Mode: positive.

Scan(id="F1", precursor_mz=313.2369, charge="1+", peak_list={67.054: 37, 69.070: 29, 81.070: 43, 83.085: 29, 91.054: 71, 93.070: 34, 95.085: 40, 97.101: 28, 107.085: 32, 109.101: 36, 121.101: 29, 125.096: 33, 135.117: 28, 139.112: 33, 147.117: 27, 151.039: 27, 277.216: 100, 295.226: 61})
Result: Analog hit: FA 18:2;O3 | [M+H-H2O]+ | delta +2.0157 | +H2. That gives C18H33O4+. Likely change: two more hydrogens (a reduced form). Treat the relationship as a lead only. Retention time: 4.6 min.
Peaks:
  295.226: C18H31O3+
  277.216: C18H29O2+
  147.117: C11H15+
  139.112: C9H15O+
  135.117: C10H15+
  125.096: C8H13O+
  121.101: C9H13+
  109.101: C8H13+
  107.085: C8H11+
  97.101: C7H13+
  95.085: C7H11+
  93.070: C7H9+
  91.054: C7H7+
  83.085: C6H11+
  81.070: C6H9+
  69.070: C5H9+
  67.054: C5H7+

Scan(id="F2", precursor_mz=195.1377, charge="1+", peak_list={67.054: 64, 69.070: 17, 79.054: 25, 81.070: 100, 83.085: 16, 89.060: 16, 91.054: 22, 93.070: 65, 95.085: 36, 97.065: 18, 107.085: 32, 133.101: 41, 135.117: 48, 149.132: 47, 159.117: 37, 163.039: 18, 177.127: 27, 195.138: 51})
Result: Composition C12H19O2+; not identified further. Estimated probability 1.00. Retention time: 4.6 min.
Peaks:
  195.138: precursor
  177.127: C12H17O+
  159.117: C12H15+
  149.132: C11H17+
  135.117: C10H15+
  133.101: C10H13+
  107.085: C8H11+
  97.065: C6H9O+
  95.085: C7H11+
  93.070: C7H9+
  91.054: C7H7+
  83.085: C6H11+
  81.070: C6H9+
  79.054: C6H7+
  69.070: C5H9+
  67.054: C5H7+

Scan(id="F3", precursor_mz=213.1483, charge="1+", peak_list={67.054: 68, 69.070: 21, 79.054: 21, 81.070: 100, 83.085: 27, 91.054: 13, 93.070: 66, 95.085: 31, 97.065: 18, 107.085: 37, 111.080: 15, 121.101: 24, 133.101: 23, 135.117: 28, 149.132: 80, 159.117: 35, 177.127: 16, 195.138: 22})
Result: Composition C12H21O3+; not identified further. Estimated probability 1.00. Retention time: 4.6 min.
Peaks:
  195.138: C12H19O2+
  177.127: C12H17O+
  159.117: C12H15+
  149.132: C11H17+
  135.117: C10H15+
  133.101: C10H13+
  121.101: C9H13+
  111.080: C7H11O+
  107.085: C8H11+
  97.065: C6H9O+
  95.085: C7H11+
  93.070: C7H9+
  91.054: C7H7+
  83.085: C6H11+
  81.070: C6H9+
  79.054: C6H7+
  69.070: C5H9+
  67.054: C5H7+

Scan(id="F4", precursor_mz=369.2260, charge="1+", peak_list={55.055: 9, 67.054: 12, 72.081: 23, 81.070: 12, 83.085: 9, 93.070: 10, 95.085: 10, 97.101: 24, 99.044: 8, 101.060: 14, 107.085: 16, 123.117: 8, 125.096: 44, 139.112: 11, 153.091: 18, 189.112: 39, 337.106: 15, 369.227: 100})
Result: Composition C20H33O6+; not identified further. Estimated probability 1.00. Retention time: 4.7 min.
Peaks:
  369.227: precursor
  189.112: C9H17O4+
  153.091: C9H13O2+
  139.112: C9H15O+
  125.096: C8H13O+
  123.117: C9H15+
  107.085: C8H11+
  101.060: C5H9O2+
  99.044: C5H7O2+
  97.101: C7H13+
  95.085: C7H11+
  93.070: C7H9+
  83.085: C6H11+
  81.070: C6H9+
  67.054: C5H7+
  55.055: C4H7+

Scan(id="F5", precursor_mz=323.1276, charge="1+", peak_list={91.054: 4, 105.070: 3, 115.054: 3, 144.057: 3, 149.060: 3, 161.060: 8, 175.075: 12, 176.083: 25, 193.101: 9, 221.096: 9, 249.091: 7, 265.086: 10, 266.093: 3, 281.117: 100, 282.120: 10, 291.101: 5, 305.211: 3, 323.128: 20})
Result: Composition C20H19O4+; not identified further. Estimated probability 0.99. Retention time: 4.7 min.
Peaks:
  323.128: precursor
  291.101: C19H15O3+
  281.117: C18H17O3+
  265.086: C17H13O3+
  249.091: C17H13O2+
  221.096: C16H13O+
  193.101: C15H13+
  176.083: C11H12O2+•
  175.075: C11H11O2+
  161.060: C10H9O2+
  91.054: C7H7+

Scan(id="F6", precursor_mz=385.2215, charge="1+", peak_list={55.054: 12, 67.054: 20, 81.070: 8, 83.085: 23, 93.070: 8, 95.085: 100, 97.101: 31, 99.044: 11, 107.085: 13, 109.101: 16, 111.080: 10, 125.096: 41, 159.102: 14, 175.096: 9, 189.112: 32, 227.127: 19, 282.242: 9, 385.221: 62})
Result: Composition C20H33O7+; not identified further. This ion alone may not settle the call. Estimated probability 0.91. Retention time: 4.8 min.
Peaks:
  385.221: precursor
  227.127: C12H19O4+
  189.112: C9H17O4+
  175.096: C8H15O4+
  159.102: C8H15O3+
  125.096: C8H13O+
  111.080: C7H11O+
  109.101: C8H13+
  107.085: C8H11+
  99.044: C5H7O2+
  97.101: C7H13+
  95.085: C7H11+
  93.070: C7H9+
  83.085: C6H11+
  81.070: C6H9+
  67.054: C5H7+
  55.054: C4H7+

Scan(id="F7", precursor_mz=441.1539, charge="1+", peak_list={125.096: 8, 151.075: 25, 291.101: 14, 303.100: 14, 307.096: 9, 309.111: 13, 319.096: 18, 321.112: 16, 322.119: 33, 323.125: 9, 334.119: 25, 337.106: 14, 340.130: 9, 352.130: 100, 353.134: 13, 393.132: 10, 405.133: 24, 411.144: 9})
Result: Best ion formula, uncertain: C24H25O8+. Estimated probability 0.56. Retention time: 4.8 min.
Peaks:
  411.144: C23H23O7+
  405.133: C24H21O6+
  393.132: C23H21O6+
  352.130: C21H20O5+•
  337.106: C20H17O5+
  334.119: C21H18O4+•
  322.119: C20H18O4+•
  321.112: C20H17O4+
  319.096: C20H15O4+
  309.111: C19H17O4+
  307.096: C19H15O4+
  303.100: C20H15O3+
  291.101: C19H15O3+
  151.075: C9H11O2+
  125.096: C8H13O+

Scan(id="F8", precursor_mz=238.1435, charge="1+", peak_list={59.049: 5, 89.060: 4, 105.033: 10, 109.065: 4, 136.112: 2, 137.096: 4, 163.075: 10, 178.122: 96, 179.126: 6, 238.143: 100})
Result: Composition C13H20NO3+; not identified further. Estimated probability 1.00. Retention time: 4.9 min.
Peaks:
  238.143: precursor
  178.122: C11H16NO+
  163.075: C10H11O2+
  137.096: C9H13O+
  109.065: C7H9O+
  105.033: C7H5O+
  59.049: C3H7O+

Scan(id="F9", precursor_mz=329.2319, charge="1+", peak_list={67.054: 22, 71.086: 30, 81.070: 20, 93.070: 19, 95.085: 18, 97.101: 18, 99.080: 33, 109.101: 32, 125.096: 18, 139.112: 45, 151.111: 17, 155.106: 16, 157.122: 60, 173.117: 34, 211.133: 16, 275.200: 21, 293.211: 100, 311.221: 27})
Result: Composition C18H33O5+; not identified further. Estimated probability 1.00. Retention time: 4.9 min.
Peaks:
  311.221: C18H31O4+
  293.211: C18H29O3+
  275.200: C18H27O2+
  211.133: C12H19O3+
  173.117: C9H17O3+
  157.122: C9H17O2+
  155.106: C9H15O2+
  151.111: C10H15O+
  139.112: C9H15O+
  125.096: C8H13O+
  109.101: C8H13+
  99.080: C6H11O+
  97.101: C7H13+
  95.085: C7H11+
  93.070: C7H9+
  81.070: C6H9+
  71.086: C5H11+
  67.054: C5H7+

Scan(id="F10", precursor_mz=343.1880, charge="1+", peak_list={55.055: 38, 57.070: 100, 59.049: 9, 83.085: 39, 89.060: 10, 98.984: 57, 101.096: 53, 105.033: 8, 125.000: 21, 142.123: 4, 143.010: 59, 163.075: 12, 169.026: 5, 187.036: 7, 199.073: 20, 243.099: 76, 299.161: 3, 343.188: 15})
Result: C14H32O7P+; most likely C14H31O7P as [M+H]+. No structure assigned. Likely class: Organic phosphoric acids and derivatives. Estimated probability 0.96. Retention time: 4.9 min.
Chance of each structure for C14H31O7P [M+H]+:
  bis(2-butoxyethyl) 2-hydroxyethyl phosphate, CCCCOCCOP(=O)(OCCO)OCCOCCCC: 30%
  CCCCOCCOCCOP(=O)(O)OCCOCCCC (in silico): 11%
  something else: 59%
Peaks:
  343.188: precursor
  243.099: C8H20O6P+
  199.073: C6H16O5P+
  187.036: C4H12O6P+
  169.026: C4H10O5P+
  163.075: C10H11O2+
  143.010: C2H8O5P+
  125.000: C2H6O4P+
  105.033: C7H5O+
  101.096: C6H13O+
  98.984: H4O4P+
  89.060: C4H9O2+
  83.085: C6H11+
  59.049: C3H7O+
  57.070: C4H9+
  55.055: C4H7+

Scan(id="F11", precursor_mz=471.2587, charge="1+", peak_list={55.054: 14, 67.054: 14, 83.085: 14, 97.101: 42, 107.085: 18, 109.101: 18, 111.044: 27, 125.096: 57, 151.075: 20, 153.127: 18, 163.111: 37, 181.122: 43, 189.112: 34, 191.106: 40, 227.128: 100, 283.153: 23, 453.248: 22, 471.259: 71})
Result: Best ion formula, uncertain: C24H39O9+. Estimated probability 0.88. Retention time: 4.9 min.
Peaks:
  471.259: precursor
  453.248: C24H37O8+
  283.153: C15H23O5+
  227.128: C12H19O4+
  191.106: C12H15O2+
  189.112: C9H17O4+
  181.122: C11H17O2+
  163.111: C11H15O+
  153.127: C10H17O+
  151.075: C9H11O2+
  125.096: C8H13O+
  111.044: C6H7O2+
  109.101: C8H13+
  107.085: C8H11+
  97.101: C7H13+
  83.085: C6H11+
  67.054: C5H7+
  55.054: C4H7+

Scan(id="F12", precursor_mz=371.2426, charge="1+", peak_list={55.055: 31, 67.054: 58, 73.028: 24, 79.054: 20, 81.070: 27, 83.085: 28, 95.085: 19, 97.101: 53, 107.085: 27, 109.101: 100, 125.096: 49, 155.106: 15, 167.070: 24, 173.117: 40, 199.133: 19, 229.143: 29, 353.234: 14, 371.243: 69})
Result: C20H35O6+; most likely C20H34O6 as [M+H]+. No structure assigned. Estimated probability 0.81. Retention time: 4.9 min.
Peaks:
  371.243: precursor
  229.143: C12H21O4+
  199.133: C11H19O3+
  173.117: C9H17O3+
  167.070: C9H11O3+
  155.106: C9H15O2+
  125.096: C8H13O+
  109.101: C8H13+
  107.085: C8H11+
  97.101: C7H13+
  95.085: C7H11+
  83.085: C6H11+
  81.070: C6H9+
  79.054: C6H7+
  73.028: C3H5O2+
  67.054: C5H7+
  55.055: C4H7+

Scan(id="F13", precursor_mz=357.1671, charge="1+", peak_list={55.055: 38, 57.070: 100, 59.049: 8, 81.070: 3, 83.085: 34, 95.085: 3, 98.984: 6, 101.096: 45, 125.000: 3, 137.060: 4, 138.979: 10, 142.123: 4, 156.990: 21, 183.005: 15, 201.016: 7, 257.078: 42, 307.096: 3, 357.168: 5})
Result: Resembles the [M+H]+ spectrum of Bis(2-butoxyethyl) hydrogen phosphate (CCCCOCCOP(=O)(O)OCCOCCCC, m/z 299.1618); the precursor differs by +C2H2O2. That gives C14H29O8P ([M+H]+). The link is tentative. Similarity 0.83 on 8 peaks. Retention time: 5.0 min.
Peaks:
  357.168: precursor
  257.078: C8H18O7P+
  201.016: C4H10O7P+
  156.990: C2H6O6P+
  101.096: C6H13O+
  98.984: H4O4P+
  83.085: C6H11+
  59.049: C3H7O+
  57.070: C4H9+
  55.055: C4H7+

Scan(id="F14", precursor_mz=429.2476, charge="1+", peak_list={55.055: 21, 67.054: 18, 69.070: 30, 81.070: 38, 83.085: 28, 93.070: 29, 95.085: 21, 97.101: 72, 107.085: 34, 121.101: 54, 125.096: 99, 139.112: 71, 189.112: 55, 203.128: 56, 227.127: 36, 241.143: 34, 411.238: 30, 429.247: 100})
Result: Composition C22H37O8+; not identified further. May be an in-source fragment. Estimated probability 0.98. Retention time: 5.0 min.
Peaks:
  429.247: precursor
  411.238: C22H35O7+
  241.143: C13H21O4+
  227.127: C12H19O4+
  203.128: C10H19O4+
  189.112: C9H17O4+
  139.112: C9H15O+
  125.096: C8H13O+
  121.101: C9H13+
  107.085: C8H11+
  97.101: C7H13+
  95.085: C7H11+
  93.070: C7H9+
  83.085: C6H11+
  81.070: C6H9+
  69.070: C5H9+
  67.054: C5H7+
  55.055: C4H7+

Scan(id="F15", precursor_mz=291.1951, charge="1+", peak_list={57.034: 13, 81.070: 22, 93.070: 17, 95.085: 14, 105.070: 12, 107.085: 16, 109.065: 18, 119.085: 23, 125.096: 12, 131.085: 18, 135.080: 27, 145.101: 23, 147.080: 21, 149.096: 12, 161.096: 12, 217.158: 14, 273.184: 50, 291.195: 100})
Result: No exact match. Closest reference: FA 18:2;O3 ([M+H-2H2O]+ 293.2111), shifted by -2.0157 (-H2). Ion formula C18H27O3+. The link is tentative. Retention time: 5.1 min.
Peaks:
  291.195: precursor
  273.184: C18H25O2+
  161.096: C11H13O+
  149.096: C10H13O+
  147.080: C10H11O+
  145.101: C11H13+
  135.080: C9H11O+
  131.085: C10H11+
  125.096: C8H13O+
  119.085: C9H11+
  109.065: C7H9O+
  107.085: C8H11+
  105.070: C8H9+
  95.085: C7H11+
  93.070: C7H9+
  81.070: C6H9+

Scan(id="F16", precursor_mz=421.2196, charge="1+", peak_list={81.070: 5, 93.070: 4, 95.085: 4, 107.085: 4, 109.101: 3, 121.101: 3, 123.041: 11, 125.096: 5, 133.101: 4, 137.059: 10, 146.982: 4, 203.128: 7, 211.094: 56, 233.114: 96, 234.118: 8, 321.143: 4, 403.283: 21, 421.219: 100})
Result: C21H34NaO7+; most likely C21H34O7 as [M+Na]+. No structure assigned. Estimated probability 0.95. Retention time: 5.1 min.
Peaks:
  421.219: precursor
  233.114: C12H18NaO3+
  211.094: C9H16NaO4+
  203.128: C10H19O4+
  137.059: C8H9O2+
  125.096: C8H13O+
  123.041: C5H8NaO2+
  95.085: C7H11+
  81.070: C6H9+

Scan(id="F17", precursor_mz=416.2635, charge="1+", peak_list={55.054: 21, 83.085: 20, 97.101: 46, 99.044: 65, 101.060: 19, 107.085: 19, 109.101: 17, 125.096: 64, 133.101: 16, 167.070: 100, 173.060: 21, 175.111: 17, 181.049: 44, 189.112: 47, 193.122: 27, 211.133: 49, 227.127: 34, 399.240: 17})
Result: C21H38NO7+; most likely C21H34O7 as [M+NH4]+. No structure assigned. Estimated probability 0.88. Retention time: 5.1 min.
Peaks:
  227.127: C12H19O4+
  211.133: C12H19O3+
  193.122: C12H17O2+
  189.112: C9H17O4+
  181.049: C9H9O4+
  175.111: C12H15O+
  173.060: C11H9O2+
  167.070: C9H11O3+
  133.101: C10H13+
  125.096: C8H13O+
  109.101: C8H13+
  107.085: C8H11+
  101.060: C5H9O2+
  99.044: C5H7O2+
  97.101: C7H13+
  83.085: C6H11+
  55.054: C4H7+

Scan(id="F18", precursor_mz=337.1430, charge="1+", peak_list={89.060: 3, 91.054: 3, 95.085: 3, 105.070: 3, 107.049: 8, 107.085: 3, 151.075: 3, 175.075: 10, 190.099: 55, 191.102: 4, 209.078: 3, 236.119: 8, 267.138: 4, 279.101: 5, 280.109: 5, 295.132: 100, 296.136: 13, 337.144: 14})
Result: Best ion formula, uncertain: C21H21O4+. Estimated probability 0.76. Retention time: 5.3 min.
Peaks:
  337.144: precursor
  295.132: C19H19O3+
  279.101: C18H15O3+
  267.138: C18H19O2+
  190.099: C12H14O2+•
  175.075: C11H11O2+
  107.049: C7H7O+

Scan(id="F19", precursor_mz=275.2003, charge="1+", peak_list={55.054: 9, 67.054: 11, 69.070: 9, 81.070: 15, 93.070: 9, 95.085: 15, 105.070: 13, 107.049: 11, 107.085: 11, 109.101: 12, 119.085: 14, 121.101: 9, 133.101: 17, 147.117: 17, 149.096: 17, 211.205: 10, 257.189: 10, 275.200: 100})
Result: Composition C18H27O2+; not identified further. Likely class: Fatty Acyls. Estimated probability 1.00. Retention time: 5.4 min.
Peaks:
  275.200: precursor
  257.189: C18H25O+
  149.096: C10H13O+
  147.117: C11H15+
  133.101: C10H13+
  121.101: C9H13+
  119.085: C9H11+
  109.101: C8H13+
  107.085: C8H11+
  107.049: C7H7O+
  105.070: C8H9+
  95.085: C7H11+
  93.070: C7H9+
  81.070: C6H9+
  69.070: C5H9+
  67.054: C5H7+
  55.054: C4H7+

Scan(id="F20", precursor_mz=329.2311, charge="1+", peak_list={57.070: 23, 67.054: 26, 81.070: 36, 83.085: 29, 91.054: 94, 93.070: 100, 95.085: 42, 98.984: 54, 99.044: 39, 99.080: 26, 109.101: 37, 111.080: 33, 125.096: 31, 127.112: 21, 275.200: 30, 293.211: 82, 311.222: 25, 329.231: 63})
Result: Composition C18H33O5+; not identified further. This ion alone may not settle the call. Estimated probability 0.94. Retention time: 5.4 min.
Peaks:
  329.231: precursor
  311.222: C18H31O4+
  293.211: C18H29O3+
  275.200: C18H27O2+
  127.112: C8H15O+
  125.096: C8H13O+
  111.080: C7H11O+
  109.101: C8H13+
  99.080: C6H11O+
  99.044: C5H7O2+
  95.085: C7H11+
  93.070: C7H9+
  91.054: C7H7+
  83.085: C6H11+
  81.070: C6H9+
  67.054: C5H7+
  57.070: C4H9+

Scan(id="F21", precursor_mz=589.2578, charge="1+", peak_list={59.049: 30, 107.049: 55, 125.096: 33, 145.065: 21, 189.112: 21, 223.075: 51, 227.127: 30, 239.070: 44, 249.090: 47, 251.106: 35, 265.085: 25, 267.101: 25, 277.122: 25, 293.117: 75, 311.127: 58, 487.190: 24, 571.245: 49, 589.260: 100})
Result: Best ion formula, uncertain: C38H37O6+. Estimated probability 0.57. Retention time: 5.4 min.
Peaks:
  589.260: precursor
  487.190: C33H27O4+
  311.127: C19H19O4+
  293.117: C19H17O3+
  277.122: C19H17O2+
  267.101: C17H15O3+
  265.085: C17H13O3+
  251.106: C17H15O2+
  249.090: C17H13O2+
  239.070: C15H11O3+
  227.127: C12H19O4+
  223.075: C15H11O2+
  189.112: C9H17O4+
  145.065: C10H9O+
  125.096: C8H13O+
  107.049: C7H7O+
  59.049: C3H7O+

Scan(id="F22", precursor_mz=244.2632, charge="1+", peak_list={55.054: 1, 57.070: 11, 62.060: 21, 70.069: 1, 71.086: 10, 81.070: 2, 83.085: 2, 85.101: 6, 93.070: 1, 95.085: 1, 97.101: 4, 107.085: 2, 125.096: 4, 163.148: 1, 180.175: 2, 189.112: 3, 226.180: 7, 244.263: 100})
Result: C15H34NO+; most likely C15H33NO as [M+H]+. No structure assigned. Estimated probability 0.98. Retention time: 5.5 min.
Chance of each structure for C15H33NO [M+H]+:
  2-(tridecan-2-ylamino)ethanol, CCCCCCCCCCCC(C)NCCO: 23%
  something else: 77%
Peaks:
  244.263: precursor
  97.101: C7H13+
  95.085: C7H11+
  85.101: C6H13+
  83.085: C6H11+
  81.070: C6H9+
  71.086: C5H11+
  62.060: C2H8NO+
  57.070: C4H9+
  55.054: C4H7+

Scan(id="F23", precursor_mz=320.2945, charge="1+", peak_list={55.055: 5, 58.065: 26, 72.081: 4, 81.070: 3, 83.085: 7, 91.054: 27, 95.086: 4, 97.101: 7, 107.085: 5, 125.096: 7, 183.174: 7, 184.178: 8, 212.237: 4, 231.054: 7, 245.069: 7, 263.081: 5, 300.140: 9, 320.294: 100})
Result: Composition C21H38NO+; not identified further. Likely class: Benzene and substituted derivatives. Estimated probability 0.93. Retention time: 5.5 min.
Chance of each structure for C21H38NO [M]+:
  benzyl-(2-hydroxydodecyl)-dimethylazanium, CCCCCCCCCCC(O)C[N+](C)(C)Cc1ccccc1: 26%
  benzyl-(12-hydroxydodecyl)-dimethylazanium, C[N+](C)(CCCCCCCCCCCCO)Cc1ccccc1: 10%
  something else: 64%
Peaks:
  320.294: precursor
  212.237: C14H30N+
  183.174: C12H23O+
  125.096: C8H13O+
  107.085: C8H11+
  97.101: C7H13+
  95.086: C7H11+
  91.054: C7H7+
  83.085: C6H11+
  81.070: C6H9+
  72.081: C4H10N+
  58.065: C3H8N+
  55.055: C4H7+

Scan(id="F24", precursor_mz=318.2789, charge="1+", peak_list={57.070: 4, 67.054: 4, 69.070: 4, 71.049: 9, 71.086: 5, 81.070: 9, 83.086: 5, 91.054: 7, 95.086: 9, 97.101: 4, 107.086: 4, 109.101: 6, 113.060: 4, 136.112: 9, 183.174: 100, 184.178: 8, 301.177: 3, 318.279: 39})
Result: Composition C21H36NO+; not identified further. Estimated probability 0.97. Retention time: 5.5 min.
Peaks:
  318.279: precursor
  183.174: C12H23O+
  136.112: C9H14N+
  109.101: C8H13+
  107.086: C8H11+
  97.101: C7H13+
  95.086: C7H11+
  91.054: C7H7+
  83.086: C6H11+
  81.070: C6H9+
  71.086: C5H11+
  71.049: C4H7O+
  69.070: C5H9+
  57.070: C4H9+

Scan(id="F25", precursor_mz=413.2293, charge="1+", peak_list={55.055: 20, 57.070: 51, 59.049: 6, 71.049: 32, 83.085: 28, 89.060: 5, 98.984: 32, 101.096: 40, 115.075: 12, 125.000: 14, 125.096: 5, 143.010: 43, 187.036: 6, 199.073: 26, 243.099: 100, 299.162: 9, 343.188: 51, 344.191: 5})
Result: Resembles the [M+H]+ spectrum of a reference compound (CCCCOCCOP(=O)(OCCOCCCC)OCCOCCC(C)O, m/z 415.2455); the precursor differs by -H2. Likely C18H37O8P, observed as [M+H]+. Probably two fewer hydrogens (one more ring or double bond); the site is not known. The formula is firmer than the structure. Retention time: 5.5 min.
Peaks:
  343.188: C14H32O7P+
  299.162: C12H28O6P+
  243.099: C8H20O6P+
  199.073: C6H16O5P+
  187.036: C4H12O6P+
  143.010: C2H8O5P+
  125.000: C2H6O4P+
  115.075: C6H11O2+
  101.096: C6H13O+
  98.984: H4O4P+
  89.060: C4H9O2+
  83.085: C6H11+
  71.049: C4H7O+
  59.049: C3H7O+
  57.070: C4H9+
  55.055: C4H7+

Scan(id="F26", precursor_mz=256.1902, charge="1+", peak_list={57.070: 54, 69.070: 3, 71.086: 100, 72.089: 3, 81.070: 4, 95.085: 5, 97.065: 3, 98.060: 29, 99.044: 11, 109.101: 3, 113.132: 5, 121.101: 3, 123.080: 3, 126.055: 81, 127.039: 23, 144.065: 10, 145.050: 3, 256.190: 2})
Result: Composition C14H26NO3+; not identified further. Estimated probability 1.00. Retention time: 5.6 min.
Peaks:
  256.190: precursor
  144.065: C6H10NO3+
  127.039: C6H7O3+
  126.055: C6H8NO2+
  113.132: C8H17+
  99.044: C5H7O2+
  98.060: C5H8NO+
  95.085: C7H11+
  81.070: C6H9+
  71.086: C5H11+
  57.070: C4H9+

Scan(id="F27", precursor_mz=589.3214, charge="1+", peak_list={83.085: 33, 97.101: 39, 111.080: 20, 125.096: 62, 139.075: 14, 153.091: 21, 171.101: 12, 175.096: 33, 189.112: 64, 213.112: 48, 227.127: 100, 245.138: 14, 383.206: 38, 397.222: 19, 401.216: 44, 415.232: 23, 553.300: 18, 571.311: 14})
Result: Composition C29H49O12+; not identified further. Likely class: Glycerolipids. Estimated probability 1.00. Retention time: 5.6 min.
Peaks:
  571.311: C29H47O11+
  553.300: C29H45O10+
  415.232: C21H35O8+
  401.216: C20H33O8+
  397.222: C21H33O7+
  383.206: C20H31O7+
  245.138: C12H21O5+
  227.127: C12H19O4+
  213.112: C11H17O4+
  189.112: C9H17O4+
  175.096: C8H15O4+
  171.101: C9H15O3+
  153.091: C9H13O2+
  139.075: C8H11O2+
  125.096: C8H13O+
  111.080: C7H11O+
  97.101: C7H13+
  83.085: C6H11+

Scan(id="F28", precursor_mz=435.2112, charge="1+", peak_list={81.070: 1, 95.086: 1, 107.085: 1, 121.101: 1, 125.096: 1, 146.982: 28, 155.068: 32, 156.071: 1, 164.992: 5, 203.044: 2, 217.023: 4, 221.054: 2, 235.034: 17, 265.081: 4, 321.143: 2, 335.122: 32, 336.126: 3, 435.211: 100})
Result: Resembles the [M+Na]+ spectrum of a known compound (CCCCOCCOP(=O)(OCCOCCCC)OCCOCCC(C)O, m/z 437.2275); the precursor differs by -H2. That gives C18H37O8P ([M+Na]+). Likely change: two fewer hydrogens (one more ring or double bond). The link is tentative. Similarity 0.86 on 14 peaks. Retention time: 5.6 min.
Peaks:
  435.211: precursor
  335.122: C12H25NaO7P+
  321.143: C12H27NaO6P+
  235.034: C6H13NaO6P+
  221.054: C6H15NaO5P+
  217.023: C6H11NaO5P+
  203.044: C6H13NaO4P+
  164.992: C2H7NaO5P+
  155.068: C6H12NaO3+
  146.982: C2H5NaO4P+

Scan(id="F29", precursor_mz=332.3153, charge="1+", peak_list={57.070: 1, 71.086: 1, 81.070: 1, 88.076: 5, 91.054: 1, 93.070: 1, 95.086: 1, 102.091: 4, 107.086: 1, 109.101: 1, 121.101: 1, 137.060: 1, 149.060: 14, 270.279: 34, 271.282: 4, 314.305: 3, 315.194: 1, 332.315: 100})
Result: Best ion formula, uncertain: C19H42NO3+. Estimated probability 0.77. Retention time: 5.6 min.
Peaks:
  332.315: precursor
  314.305: C19H40NO2+
  270.279: C17H36NO+
  121.101: C9H13+

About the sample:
Source given for the study: built environment
Instrument: Q Exactive
Study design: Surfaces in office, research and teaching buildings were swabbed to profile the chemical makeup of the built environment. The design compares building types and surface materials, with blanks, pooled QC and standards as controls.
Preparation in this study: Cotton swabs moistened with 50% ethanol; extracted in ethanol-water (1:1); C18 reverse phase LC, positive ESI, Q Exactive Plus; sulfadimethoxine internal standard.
Sample: surface location: floor_addIfOfficeOrLab; material: metal surface swab; extract: 50% ethanol; setting: teaching building; method: C18 positive ESI Q Exactive Plus
Project: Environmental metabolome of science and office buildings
Tags: built environment
